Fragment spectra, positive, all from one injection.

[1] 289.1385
(70.0655,13) <C4H8N+>, (72.0811,4) <C4H10N+>, (84.0443,3) <C4H6NO+>, (84.0809,10) <C5H10N+>, (86.0964,4) <C5H12N+>, (113.0706,2) <C5H9N2O+ (loss of C7H12O5)>, (116.0707,6) <C5H10NO2+ (loss of C7H11NO4)>, (121.0757,2) <C7H9N2+ (loss of C5H12O6)>, (127.0386,2) <C6H7O3+ (loss of C6H14N2O3)>, (128.0704,2) <C6H10NO2+ (loss of C6H11NO4)>, (129.1021,4) <C6H13N2O+ (loss of C6H8O5)>, (130.0858,2) <C6H12NO2+ (loss of C6H9NO4)>, (133.0757,3) <C8H9N2+ (loss of C4H12O6)>, (147.0913,2) <C9H11N2+ (loss of C3H10O6)>, (158.0923,2), (163.0869,5) <C9H11N2O+ (loss of C3H10O5)>, (172.9517,3), (175.0866,11) <C10H11N2O+ (loss of C2H10O5)>, (175.1189,8), (181.0971,5) <C9H13N2O2+ (loss of C3H8O4)>, (189.1022,8) <C11H13N2O+ (loss of CH8O5)>, (191.0811,2) <C10H11N2O2+ (loss of C2H10O4)>, (193.0972,6) <C10H13N2O2+ (loss of C2H8O4)>, (199.0861,2) <C12H11N2O+ (loss of H10O5)>, (199.1073,5) <C9H15N2O3+ (loss of C3H6O3)>, (205.0967,3) <C11H13N2O2+ (loss of CH8O4)>, (207.1119,2) <C11H15N2O2+ (loss of CH6O4)>, (209.0915,2) <C10H13N2O3+ (loss of C2H8O3)>, (211.1084,4) <C10H15N2O3+ (loss of C2H6O3)>, (217.0974,14) <C12H13N2O2+ (loss of H8O4)>, (223.1077,2) <C11H15N2O3+ (loss of CH6O3)>, (235.1078,7) <C12H15N2O3+ (loss of 3 H2O)>, (253.1182,10) <C12H17N2O4+ (loss of 2 H2O)>, (271.0792,3), (271.1286,20) <C12H19N2O5+ (loss of H2O)>, (289.1390,100) <precursor>
Which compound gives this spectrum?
Likely formula C12H20N2O6 ([M+H]+, ion C12H21N2O6+). RT 0.4 min.
Structure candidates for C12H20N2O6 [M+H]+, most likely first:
  4-[6-(2,3,4-trihydroxybutyl)pyrazin-2-yl]butane-1,2,3-triol, OCC(O)C(O)Cc1cncc(CC(O)C(O)CO)n1 9%
  4-[5-(2,3,4-trihydroxybutyl)pyrazin-2-yl]butane-1,2,3-triol, OCC(O)C(O)Cc1cnc(CC(O)C(O)CO)cn1 (in silico) 8%
  1-[5-(3,4-dihydroxybutyl)pyrazin-2-yl]butane-1,2,3,4-tetrol, OCC(O)CCc1cnc(C(O)C(O)C(O)CO)cn1 4%
  something else 79%

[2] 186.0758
(56.9651,3), (70.0654,5) <C4H8N+ (loss of C4H4O4)>, (72.0811,6) <C4H10N+ (loss of C4H2O4)>, (82.0650,3) <C5H8N+ (loss of C3H4O4)>, (84.0445,24) <C4H6NO+ (loss of C4H6O3)>, (84.0808,10) <C5H10N+ (loss of C3H2O4)>, (86.0961,3) <C5H12N+ (loss of C3O4)>, (87.0551,3), (91.0540,3) <C7H7+ (loss of CH5NO4)>, (96.0443,6) <C5H6NO+ (loss of C3H6O3)>, (98.0600,9) <C5H8NO+ (loss of C3H4O3)>, (105.0700,5), (112.0757,10) <C6H10NO+ (loss of C2H2O3)>, (114.0549,20) <C5H8NO2+ (loss of C3H4O2)>, (114.0659,3), (115.0498,4), (122.0599,10) <C7H8NO+ (loss of CH2O2 + H2O)>, (123.0804,6), (126.0550,14) <C6H8NO2+ (loss of C2H4O2)>, (126.0910,3), (128.0706,7) <C6H10NO2+ (loss of C2H2O2)>, (129.1021,8), (130.0497,22) <C5H8NO3+ (loss of C3H4O)>, (138.0549,40) <C7H8NO2+ (loss of CH4O2)>, (140.0014,3), (140.0707,41) <C7H10NO2+ (loss of CH2O2)>, (140.1069,10), (142.0499,25) <C6H8NO3+ (loss of C2H4O)>, (144.0655,18) <C6H10NO3+ (loss of C2H2O)>, (150.0913,4), (151.0755,5), (158.0125,7), (168.0655,13) <C8H10NO3+ (loss of H2O)>, (168.1015,17), (169.0853,8), (186.0755,100) <precursor>
What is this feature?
Composition C8H12NO4+; not identified further. Likely class: Carboxylic acids and derivatives. RT 0.4 min.

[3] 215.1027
(56.9653,3), (58.0656,3), (70.0654,100) <C4H8N+ (loss of C5H7NO4)>, (72.0811,49) <C4H10N+ (loss of C5H5NO4)>, (82.0652,2), (84.0447,3), (84.0809,11) <C5H10N+ (loss of C4H5NO4)>, (84.9597,4), (86.0965,10) <C5H12N+ (loss of C4H3NO4)>, (98.0964,7) <C6H12N+ (loss of C3H3NO4)>, (107.0604,4), (111.0554,4) <C5H7N2O+ (loss of C4H8O3)>, (116.0705,13) <C5H10NO2+ (loss of C4H5NO2)>, (125.0711,3), (126.0915,3), (127.0868,4), (128.0708,3), (133.0758,8) <C8H9N2+ (loss of CH6O4)>, (137.0710,13) <C7H9N2O+ (loss of C2H6O3)>, (142.0865,3), (146.0811,3), (147.0849,4), (149.0710,3), (151.0867,6) <C8H11N2O+ (loss of CH2O2 + H2O)>, (152.0710,5) <C8H10NO2+ (loss of CH5NO2)>, (161.0708,12) <C9H9N2O+ (loss of 3 H2O)>, (167.0815,3), (169.0974,21) <C8H13N2O2+ (loss of CH2O2)>, (169.1168,9), (169.1338,10), (176.9387,3), (179.0815,24) <C9H11N2O2+ (loss of 2 H2O)>, (187.1082,3), (187.1439,5), (197.0921,24) <C9H13N2O3+ (loss of H2O)>, (215.1032,82) <precursor>
Annotation?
Composition C9H15N2O4+; not identified further. RT 0.4 min.

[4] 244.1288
(70.0655,31) <C4H8N+ (loss of C6H10N2O4)>, (72.0810,5) <C4H10N+ (loss of C6H8N2O4)>, (84.0445,5) <C4H6NO+ (loss of C6H12N2O3)>, (84.0809,24) <C5H10N+ (loss of C5H8N2O4)>, (86.0965,4), (97.0284,2), (100.0757,5) <C5H10NO+ (loss of C5H8N2O3)>, (102.0551,2), (112.0505,2), (114.0913,3), (129.1022,6) <C6H13N2O+ (loss of C4H5NO3)>, (130.0864,5) <C6H12NO2+ (loss of C4H6N2O2)>, (147.1128,3), (163.0867,11) <C9H11N2O+ (loss of CH7NO3)>, (180.1136,8) <C9H14N3O+ (loss of CH2O2 + H2O)>, (181.0971,3), (198.1238,100) <C9H16N3O2+ (loss of CH2O2)>, (226.0670,3), (226.1182,5) <C10H16N3O3+ (loss of H2O)>, (244.1290,23) <precursor>
Identity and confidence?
Composition C10H18N3O4+; not identified further. Likely class: Carboxylic acids and derivatives. RT 0.4 min.

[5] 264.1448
(60.0449,8) <C2H6NO+>, (70.0654,21) <C4H8N+ (loss of C7H14O6)>, (72.0811,9) <C4H10N+ (loss of C7H12O6)>, (84.0445,10) <C4H6NO+ (loss of C7H16O5)>, (84.0810,40) <C5H10N+ (loss of C6H12O6)>, (86.0966,44) <C5H12N+ (loss of C6H10O6)>, (88.0394,14) <C3H6NO2+ (loss of C8H16O4)>, (96.0446,5) <C5H6NO+ (loss of C6H16O5)>, (97.0280,6) <C5H5O2+ (loss of C6H17NO4)>, (99.0440,6) <C5H7O2+ (loss of C6H15NO4)>, (102.0552,6) <C4H8NO2+ (loss of C7H14O4)>, (108.0444,6) <C6H6NO+ (loss of C5H16O5)>, (110.0716,11), (114.0549,6) <C5H8NO2+ (loss of C6H14O4)>, (116.0707,6) <C5H10NO2+ (loss of C6H12O4)>, (127.0871,8), (129.1020,7), (131.0576,16), (132.1020,12) <C6H14NO2+ (loss of C5H8O4)>, (139.0393,6) <C7H7O3+ (loss of C4H15NO3)>, (144.0658,5) <C6H10NO3+ (loss of C5H12O3)>, (144.1017,5) <C7H14NO2+ (loss of C4H8O4)>, (152.0702,6) <C8H10NO2+ (loss of C3H12O4)>, (164.1070,8) <C10H14NO+ (loss of CH8O5)>, (168.0655,7) <C8H10NO3+ (loss of C3H12O3)>, (182.1179,24) <C10H16NO2+ (loss of CH6O4)>, (186.0770,9) <C8H12NO4+ (loss of C3H10O2)>, (200.0921,8) <C9H14NO4+ (loss of C2H8O2)>, (200.1282,100) <C10H18NO3+ (loss of CH2O2 + H2O)>, (210.1123,10) <C11H16NO3+ (loss of 3 H2O)>, (218.0833,5), (218.1394,29) <C10H20NO4+ (loss of CH2O2)>, (228.0876,7), (228.1232,85) <C11H18NO4+ (loss of 2 H2O)>, (246.1341,85) <C11H20NO5+ (loss of H2O)>, (264.1453,60) <precursor>
What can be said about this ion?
Likely formula C11H21NO6 ([M+H]+, ion C11H22NO6+). RT 0.4 min.
Structure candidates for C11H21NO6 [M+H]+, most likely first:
  CC(C)CC(NCC(=O)C(O)C(O)CO)C(=O)O 42%
  CC(C)CC(NCC1(O)OCC(O)C1O)C(=O)O (in silico) 6%
  CCC(C)C(NCC(=O)C(O)C(O)CO)C(=O)O 4%
  something else 48%

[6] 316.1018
(60.0448,30) <C2H6NO+>, (70.0655,30) <C4H8N+>, (72.0811,21) <C4H10N+>, (84.0446,13) <C4H6NO+>, (84.0809,38) <C5H10N+>, (85.0287,18) <C4H5O2+>, (86.0966,16) <C5H12N+>, (95.0490,9) <C6H7O+>, (96.0444,8) <C5H6NO+>, (116.0706,11) <C5H10NO2+>, (120.0444,9) <C7H6NO+ (loss of C6H12O7)>, (121.0284,76) <C7H5O2+ (loss of C6H13NO6)>, (122.0600,17) <C7H8NO+ (loss of C6H10O7)>, (123.0442,10) <C7H7O2+ (loss of C6H11NO6)>, (124.0757,10) <C7H10NO+ (loss of C6H8O7)>, (129.1025,14), (132.0446,8) <C8H6NO+ (loss of C5H12O7)>, (134.0599,13) <C8H8NO+ (loss of C5H10O7)>, (136.0395,12) <C7H6NO2+ (loss of C6H12O6)>, (138.0550,18) <C7H8NO2+ (loss of C6H10O6)>, (150.0552,42) <C8H8NO2+ (loss of C5H10O6)>, (151.0391,66) <C8H7O3+ (loss of C5H11NO5)>, (152.0711,9) <C8H10NO2+ (loss of C5H8O6)>, (166.0498,15) <C8H8NO3+ (loss of C5H10O5)>, (167.0342,37) <C8H7O4+ (loss of C5H11NO4)>, (168.0653,9) <C8H10NO3+ (loss of C5H8O5)>, (178.0500,32) <C9H8NO3+ (loss of C4H10O5)>, (179.0340,100) <C9H7O4+ (loss of C4H11NO4)>, (182.0446,24) <C8H8NO4+ (loss of C5H10O4)>, (196.0603,32) <C9H10NO4+ (loss of C4H8O4)>, (197.0445,34) <C9H9O5+ (loss of C4H9NO3)>, (214.0711,11) <C9H12NO5+ (loss of C4H6O3)>, (234.1232,8), (238.0709,8) <C11H12NO5+ (loss of C2H6O3)>, (257.0650,8) <C11H13O7+ (loss of C2H5NO)>, (316.1046,38) <precursor>
Annotation?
Tentative composition C13H18NO8+. RT 0.4 min.
Structure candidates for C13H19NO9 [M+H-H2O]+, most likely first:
  5-N-Acetyl-9-O-acetyl-2-deoxy-2,3-didehydro-neuraminic acid, CC(=O)NC1C(O)C=C(C(=O)O)OC1C(O)C(O)COC(C)=O 12%
  something else 88%

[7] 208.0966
(56.0500,1), (56.9652,1), (58.0656,2) <C3H8N+ (loss of C8H6O3)>, (61.0111,1), (70.0654,2) <C4H8N+ (loss of C7H6O3)>, (72.0810,1), (84.0447,1) <C4H6NO+ (loss of C7H8O2)>, (84.0810,3) <C5H10N+ (loss of C6H4O3)>, (86.0964,1), (95.0490,1), (96.0445,1) <C5H6NO+ (loss of C6H8O2)>, (108.0447,1), (110.0718,1), (114.0914,2), (116.0705,2) <C5H10NO2+ (loss of C6H4O)>, (120.0806,1) <C8H10N+ (loss of C3H4O3)>, (124.0393,25) <C6H6NO2+ (loss of C5H8O)>, (126.0551,1), (129.1028,1), (133.0318,6), (134.0600,1) <C8H8NO+ (loss of C3H6O2)>, (136.0760,1), (138.0549,1), (140.0346,1), (148.0755,2) <C9H10NO+ (loss of C2H4O2)>, (162.0562,2), (162.0930,12), (164.0703,1), (164.1062,1), (172.0758,2) <C11H10NO+ (loss of 2 H2O)>, (184.9306,1), (184.9694,1), (190.0592,1), (190.0863,9) <C11H12NO2+ (loss of H2O)>, (202.9403,3), (208.0972,100) <precursor>
Annotation?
Composition C11H14NO3+; not identified further. RT 0.4 min.

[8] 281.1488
(60.0450,4) <C2H6NO+>, (70.0291,3) <C3H4NO+>, (70.0655,13) <C4H8N+>, (72.0811,8) <C4H10N+>, (74.0603,6) <C3H8NO+>, (81.0340,2) <C5H5O+>, (84.0444,5) <C4H6NO+ (loss of C10H15NO3)>, (84.0809,37) <C5H10N+ (loss of C9H11NO4)>, (85.0841,2), (86.0964,14) <C5H12N+ (loss of C9H9NO4)>, (95.9130,2), (96.0444,9) <C5H6NO+ (loss of C9H15NO3)>, (102.0552,3) <C4H8NO2+ (loss of C10H13NO2)>, (110.0712,5), (111.0441,4) <C6H7O2+ (loss of C8H14N2O2)>, (116.0707,5) <C5H10NO2+ (loss of C9H11NO2)>, (120.0809,8) <C8H10N+ (loss of C6H11NO4)>, (129.1025,5) <C6H13N2O+ (loss of C8H8O3)>, (130.0500,3) <C5H8NO3+ (loss of C9H13NO)>, (130.0864,29) <C6H12NO2+ (loss of C8H9NO2)>, (137.0240,2) <C7H5O3+ (loss of C7H16N2O)>, (138.0660,4), (140.1070,4) <C8H14NO+ (loss of C6H7NO3)>, (152.0705,6) <C8H10NO2+ (loss of C6H11NO2)>, (161.0599,3) <C10H9O2+ (loss of C4H12N2O2)>, (173.1293,3) <C8H17N2O2+ (loss of C6H4O2)>, (177.0894,2), (186.1133,3) <C9H16NO3+ (loss of C5H5NO)>, (225.1232,2) <C11H17N2O3+ (loss of C3H4O)>, (253.1552,2) <C13H21N2O3+ (loss of CO)>, (263.1425,3), (281.1510,100) <precursor>
Annotation?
Composition C14H21N2O4+; not identified further. RT 0.4 min.

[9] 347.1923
(60.0449,6) <C2H6NO+>, (70.0655,12) <C4H8N+>, (72.0811,37) <C4H10N+>, (74.0603,29) <C3H8NO+>, (81.0338,12) <C5H5O+>, (84.0444,17) <C4H6NO+>, (84.0810,49) <C5H10N+>, (86.0965,47) <C5H12N+>, (101.0710,8) <C4H9N2O+>, (110.0712,11) <C5H8N3+>, (118.0860,19) <C5H12NO2+>, (129.1022,100) <C6H13N2O+>, (130.0497,18) <C5H8NO3+>, (130.0865,8) <C6H12NO2+>, (140.0707,11) <C7H10NO2+>, (147.0764,27) <C5H11N2O3+>, (147.1131,12) <C6H15N2O2+>, (157.0968,8) <C7H13N2O2+ (loss of C7H14N2O4)>, (159.0768,6) <C6H11N2O3+ (loss of C8H16N2O3)>, (173.0921,12) <C7H13N2O3+ (loss of C7H14N2O3)>, (173.1279,19) <C8H17N2O2+ (loss of C6H10N2O4)>, (175.1191,7) <C6H15N4O2+ (loss of C8H12O4)>, (183.1129,8) <C9H15N2O2+ (loss of C5H12N2O4)>, (184.1080,8) <C8H14N3O2+ (loss of C6H13NO4)>, (185.0923,8) <C8H13N2O3+ (loss of C6H14N2O3)>, (191.1026,30) <C7H15N2O4+ (loss of C7H12N2O2)>, (200.1397,16) <C9H18N3O2+ (loss of C5H9NO4)>, (201.0872,6) <C8H13N2O4+ (loss of C6H14N2O2)>, (212.1030,7) <C9H14N3O3+ (loss of C5H13NO3)>, (216.1338,10) <C9H18N3O3+ (loss of C5H9NO3)>, (228.1339,8) <C10H18N3O3+ (loss of C4H9NO3)>, (230.1154,7), (257.0916,7), (329.1487,5), (329.1817,21) <C14H25N4O5+ (loss of H2O)>, (347.1971,6)
What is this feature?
Likely formula C14H26N4O6 ([M+H]+, ion C14H27N4O6+). RT 0.5 min.
Structure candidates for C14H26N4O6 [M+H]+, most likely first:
  CC(NC(=O)C(NC(=O)CN)C(C)C)C(=O)NC(C(=O)O)C(C)O (in silico) 6%
  CC(NC(=O)C(NC(=O)C(NC(=O)CN)C(C)C)C(C)O)C(=O)O (in silico) 5%
  something else 89%

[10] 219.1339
(60.0448,100) <C2H6NO+ (loss of C7H13NO3)>, (70.0655,2) <C4H8N+ (loss of C5H11NO4)>, (72.0810,6) <C4H10N+ (loss of C5H9NO4)>, (74.0603,16) <C3H8NO+ (loss of C6H11NO3)>, (84.0808,4) <C5H10N+ (loss of C4H9NO4)>, (86.0965,98) <C5H12N+ (loss of C4H7NO4)>, (87.0555,8) <C3H7N2O+ (loss of C6H12O3)>, (105.0660,5) <C3H9N2O2+ (loss of C6H10O2)>, (118.0864,3), (120.0808,8), (128.1071,9) <C7H14NO+ (loss of C2H5NO3)>, (132.1019,98) <C6H14NO2+ (loss of C3H5NO2)>, (155.1177,2) <C8H15N2O+ (loss of CH2O2 + H2O)>, (173.1285,100) <C8H17N2O2+ (loss of CH2O2)>, (201.1233,11) <C9H17N2O3+ (loss of H2O)>, (219.1343,17) <precursor>
Best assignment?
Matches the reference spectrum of Serylleucine. Formula C9H18N2O4, ion [M+H]+, structure C(=O)(O)C(CC(C)C)NC(=O)C(N)CO. Could also be Ser-Ile (CCC(C)C(NC(=O)C(N)CO)C(=O)O). RT 0.5 min.

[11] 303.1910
(60.0447,4), (70.0654,17) <C4H8N+>, (72.0447,22) <C3H6NO+>, (72.0810,9) <C4H10N+>, (84.0444,6) <C4H6NO+>, (84.0809,16) <C5H10N+>, (86.0965,10) <C5H12N+>, (96.0445,41) <C5H6NO+>, (97.0284,5) <C5H5O2+>, (110.0714,15), (116.0707,4) <C5H10NO2+ (loss of C9H17NO3)>, (120.0807,4), (129.1023,10) <C6H13N2O+ (loss of C8H14O4)>, (130.0862,4) <C6H12NO2+ (loss of C8H15NO3)>, (140.0708,3), (147.1127,3), (154.1228,24) <C9H16NO+ (loss of C5H11NO4)>, (156.0766,4), (158.0917,4), (166.1226,17) <C10H16NO+ (loss of C4H11NO4)>, (172.1333,17) <C9H18NO2+ (loss of C5H9NO3)>, (175.1194,4), (184.1335,6) <C10H18NO2+ (loss of C4H9NO3)>, (196.1333,33) <C11H18NO2+ (loss of C3H9NO3)>, (200.1401,4), (214.1439,56) <C11H20NO3+ (loss of C3H7NO2)>, (216.1416,4), (232.1324,3), (249.1595,35) <C14H21N2O2+ (loss of 3 H2O)>, (250.1438,100) <C14H20NO3+ (loss of 2 H2O + NH3)>, (257.1105,3), (257.1346,3), (267.1700,15) <C14H23N2O3+ (loss of 2 H2O)>, (268.1548,11) <C14H22NO4+ (loss of H2O + NH3)>, (285.1505,4), (285.1809,34) <C14H25N2O4+ (loss of H2O)>
What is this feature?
Composition C14H27N2O5+; not identified further. RT 0.5 min.

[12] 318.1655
(56.0501,4) <C3H6N+>, (70.0654,22) <C4H8N+>, (72.0811,30) <C4H10N+>, (74.0602,6) <C3H8NO+>, (84.0446,12) <C4H6NO+>, (84.0807,24) <C5H10N+>, (86.0965,100) <C5H12N+>, (90.0553,6) <C3H8NO2+>, (102.0550,26) <C4H8NO2+>, (104.0527,5), (116.0708,8) <C5H10NO2+>, (118.0864,12) <C5H12NO2+>, (129.1023,13) <C6H13N2O+ (loss of C7H11NO5)>, (130.0500,9) <C5H8NO3+ (loss of C8H16N2O3)>, (130.0862,4) <C6H12NO2+ (loss of C7H12N2O4)>, (136.0757,5) <C8H10NO+ (loss of C5H14N2O5)>, (143.1180,46) <C7H15N2O+ (loss of C6H9NO5)>, (147.1132,5) <C6H15N2O2+ (loss of C7H9NO4)>, (148.0604,21) <C5H10NO4+ (loss of C8H14N2O2)>, (154.1228,5) <C9H16NO+ (loss of C4H8N2O5)>, (155.0818,14) <C7H11N2O2+ (loss of C6H13NO4)>, (157.1337,30) <C8H17N2O+ (loss of C5H7NO5)>, (158.0925,5) <C6H12N3O2+ (loss of C7H12O4)>, (171.1133,11) <C8H15N2O2+ (loss of C5H9NO4)>, (173.0922,39) <C7H13N2O3+ (loss of C6H11NO3)>, (183.1127,9) <C9H15N2O2+ (loss of C4H9NO4)>, (185.1289,8) <C9H17N2O2+ (loss of C4H7NO4)>, (185.1652,11) <C10H21N2O+ (loss of C3H3NO5)>, (187.1076,5) <C8H15N2O3+ (loss of C5H9NO3)>, (201.0870,26) <C8H13N2O4+ (loss of C5H11NO2)>, (201.1242,5) <C9H17N2O3+ (loss of C4H7NO3)>, (205.0828,15) <C7H13N2O5+ (loss of C6H11NO)>, (229.1182,14) <C10H17N2O4+ (loss of C3H7NO2)>, (259.0839,23), (272.1248,5) <C11H18N3O5+ (loss of C2H6O)>, (300.0878,7)
Best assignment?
Likely formula C13H23N3O6 ([M+H]+, ion C13H24N3O6+). RT 0.5 min.

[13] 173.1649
(56.9653,3), (60.0448,10) <C2H6NO+ (loss of C7H15N)>, (69.0703,4) <C5H9+ (loss of C4H12N2O)>, (70.0654,4), (71.0494,6) <C4H7O+ (loss of C5H14N2)>, (74.0603,2), (84.0808,5) <C5H10N+ (loss of C4H11NO)>, (86.0965,100) <C5H12N+ (loss of C4H9NO)>, (87.0553,16) <C3H7N2O+ (loss of C6H14)>, (100.0757,11) <C5H10NO+ (loss of C4H11N)>, (103.1229,7) <C5H15N2+ (loss of C4H6O)>, (105.0658,3), (116.0705,2), (128.1069,21) <C7H14NO+ (loss of C2H7N)>, (150.0142,2), (156.1384,35) <C9H18NO+ (loss of NH3)>, (173.1648,47) <precursor>
Annotation?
Likely formula C9H20N2O ([M+H]+, ion C9H21N2O+). RT 0.5 min.
Structure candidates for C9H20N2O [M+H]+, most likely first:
  N-(5-aminopentyl)butanamide, CCCC(=O)NCCCCCN (in silico) 11%
  N-(5-aminopentyl)-2-methylpropanamide, CC(C)C(=O)NCCCCCN 5%
  something else 84%

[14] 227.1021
(70.0654,100) <C4H8N+ pyrrolinium (proline/pyrrolidine immonium)>, (84.0445,32) <C4H6NO+ (piece *C1CCC(=O)N1)>, (84.0809,22) <C5H10N+ (loss of C5H5NO4)>, (86.0967,4) <C5H12N+ (loss of C5H3NO4)>, (97.0395,5), (98.0600,3) <C5H8NO+ (loss of C5H7NO3)>, (110.0713,6), (115.0504,7), (116.0706,29) <C5H10NO2+ (loss of C5H5NO2)>, (136.0756,2), (156.0769,3), (181.0971,64) <C9H13N2O2+ (loss of CH2O2)>, (181.1321,7), (209.0922,54) <C10H13N2O3+ (loss of H2O)>, (227.1032,31) <precursor>
Identity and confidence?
Level 2: PyroGlu-Pro | C10H14N2O4 | [M+H]+ | O=C1CCC(C(=O)N2CCCC2C(=O)O)N1 Regioisomers cannot be ruled out by MS2. RT 0.5 min.

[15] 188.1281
(58.0657,3) <C3H8N+ (loss of C6H10O3)>, (67.0547,2) <C5H7+ (loss of C4H11NO3)>, (70.0655,7) <C4H8N+ (loss of C5H10O3)>, (71.0690,3), (82.0653,2) <C5H8N+ (loss of C4H10O3)>, (84.0446,11) <C4H6NO+ (loss of C5H12O2)>, (84.0808,7) <C5H10N+ (loss of C4H8O3)>, (86.0966,3) <C5H12N+ (loss of C4H6O3)>, (93.0699,7) <C7H9+ (loss of C2H9NO3)>, (95.0855,5) <C7H11+ (loss of C2H7NO3)>, (98.0600,3) <C5H8NO+ (loss of C4H10O2)>, (100.0757,2) <C5H10NO+ (loss of C4H8O2)>, (107.0856,4) <C8H11+ (loss of CH7NO3)>, (109.1011,12) <C8H13+ (loss of CH5NO3)>, (116.0709,3) <C5H10NO2+ (loss of C4H8O)>, (123.0804,6) <C8H11O+ (loss of CH7NO2)>, (124.0760,4) <C7H10NO+ (loss of C2H8O2)>, (124.1122,6) <C8H14N+ (loss of CH2O2 + H2O)>, (128.0712,2) <C6H10NO2+ (loss of C3H8O)>, (135.0803,3) <C9H11O+ (loss of 2 H2O + NH3)>, (142.0322,7), (142.0498,3), (142.0862,25) <C7H12NO2+ (loss of C2H6O)>, (142.1227,11) <C8H16NO+ (loss of CH2O2)>, (143.1256,2), (144.0788,4), (146.0596,3), (146.0813,4) <C6H12NO3+ (loss of C3H6)>, (152.1071,44) <C9H14NO+ (loss of 2 H2O)>, (153.0912,7) <C9H13O2+ (loss of H2O + NH3)>, (160.1136,3), (164.9848,4), (169.9904,3), (170.0815,15), (170.1174,49) <C9H16NO2+ (loss of H2O)>, (188.1280,100) <precursor>
Identity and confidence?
Likely formula C9H17NO3 ([M+H]+, ion C9H18NO3+). RT 0.5 min.

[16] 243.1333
(56.0497,3) <C3H6N+ (loss of C8H13NO4)>, (69.0701,6) <C5H9+ (loss of C6H10N2O4)>, (70.0654,15) <C4H8N+ (loss of C7H11NO4)>, (72.0809,5) <C4H10N+ (loss of C7H9NO4)>, (82.0653,3) <C5H8N+ (loss of C6H11NO4)>, (83.0602,6) <C4H7N2+ (loss of C7H12O4)>, (84.0444,22) <C4H6NO+ (loss of C7H13NO3)>, (84.0810,17) <C5H10N+ (loss of C6H9NO4)>, (86.0965,53) <C5H12N+ (loss of C6H7NO4)>, (98.0964,3) <C6H12N+ (loss of C5H7NO4)>, (99.0439,4) <C5H7O2+ (loss of C6H12N2O2)>, (100.1121,26) <C6H14N+ (loss of C5H5NO4)>, (102.0548,6) <C4H8NO2+ (loss of C7H11NO2)>, (110.0714,3), (111.0442,3) <C6H7O2+ (loss of C5H12N2O2)>, (116.0702,4) <C5H10NO2+ (loss of C6H9NO2)>, (127.0498,4) <C5H7N2O2+ (loss of C6H12O2)>, (129.0654,7) <C5H9N2O2+ (loss of C6H10O2)>, (129.1022,9) <C6H13N2O+ (loss of C5H6O3)>, (132.1015,11) <C6H14NO2+ (loss of C5H5NO2)>, (135.0911,4) <C8H11N2+ (loss of C3H8O4)>, (147.0915,7) <C9H11N2+ (loss of C2H8O4)>, (151.1218,3), (153.1020,4) <C8H13N2O+ (loss of C3H6O3)>, (161.1069,6) <C10H13N2+ (loss of CH6O4)>, (165.1019,4) <C9H13N2O+ (loss of C2H6O3)>, (177.1015,3) <C10H13N2O+ (loss of CH6O3)>, (179.0705,4) <C10H11O3+ (loss of CH8N2O)>, (179.1176,6) <C10H15N2O+ (loss of CH2O2 + H2O)>, (189.1024,19) <C11H13N2O+ (loss of 3 H2O)>, (197.1284,42) <C10H17N2O2+ (loss of CH2O2)>, (207.1128,19) <C11H15N2O2+ (loss of 2 H2O)>, (215.1394,5) <C10H19N2O3+ (loss of CO)>, (225.0910,3), (225.1232,26) <C11H17N2O3+ (loss of H2O)>, (243.1339,100) <precursor>
Best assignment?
Composition C11H19N2O4+; not identified further. RT 0.5 min.

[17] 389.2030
(60.0450,6) <C2H6NO+>, (70.0654,69) <C4H8N+>, (72.0811,22) <C4H10N+>, (84.0445,20) <C4H6NO+>, (84.0808,58) <C5H10N+>, (86.0966,64) <C5H12N+>, (90.0551,8) <C3H8NO2+>, (102.0552,19) <C4H8NO2+>, (110.0707,6) <C5H8N3+>, (115.0862,11) <C5H11N2O+>, (116.0708,12) <C5H10NO2+>, (129.0660,10) <C5H9N2O2+>, (129.1022,100) <C6H13N2O+>, (130.0494,7) <C5H8NO3+>, (130.0866,14) <C6H12NO2+>, (141.0656,7) <C6H9N2O2+>, (143.0819,7) <C6H11N2O2+>, (143.1176,10) <C7H15N2O+>, (144.0656,8) <C6H10NO3+>, (147.0765,14) <C5H11N2O3+>, (147.1128,13) <C6H15N2O2+>, (148.0602,14) <C5H10NO4+>, (161.0922,12) <C6H13N2O3+>, (171.1124,8) <C8H15N2O2+>, (173.0924,18) <C7H13N2O3+>, (189.1236,18) <C8H17N2O3+>, (196.1438,8) <C10H18N3O+ (loss of C6H11NO6)>, (197.1291,15) <C10H17N2O2+ (loss of C6H12N2O5)>, (201.0871,24) <C8H13N2O4+ (loss of C8H16N2O3)>, (214.1073,67) <C10H16NO4+ (loss of C6H13N3O3)>, (215.1390,69) <C10H19N2O3+ (loss of C6H10N2O4)>, (229.1180,15) <C10H17N2O4+ (loss of C6H12N2O3)>, (240.1341,24) <C11H18N3O3+ (loss of C5H11NO4)>, (243.1351,8), (258.1472,7), (371.2299,16)
Identity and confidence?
Likely formula C16H28N4O7 ([M+H]+, ion C16H29N4O7+). RT 0.5 min.

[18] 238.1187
(70.0654,25) <C4H8N+ (loss of C7H8N2O3)>, (86.0967,2), (98.0600,7) <C5H8NO+ (loss of C6H8N2O2)>, (113.0709,3), (125.0709,11) <C6H9N2O+ (loss of C5H7NO2)>, (167.1179,19) <C9H15N2O+ (loss of C2HNO2)>, (192.0654,4) <C10H10NO3+ (loss of CH6N2)>, (192.1021,3), (195.1128,100) <C10H15N2O2+ (loss of HNCO)>, (220.0956,4)
What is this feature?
Composition C11H16N3O3+; not identified further. RT 0.5 min.

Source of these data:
Organism: Homo sapiens
Mass spectrometer: Q Exactive
Study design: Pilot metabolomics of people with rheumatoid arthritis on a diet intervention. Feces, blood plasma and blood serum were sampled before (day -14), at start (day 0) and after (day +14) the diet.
Treatment: Rox diet
Time: day 0 of diet
Material: feces
Clinical group: rheumatoid arthritis
Data set: Pilot Data - Human Rheumatoid arthritis
Keywords: blood serum, blood plasma, fecal, human, metabolomics
MassIVE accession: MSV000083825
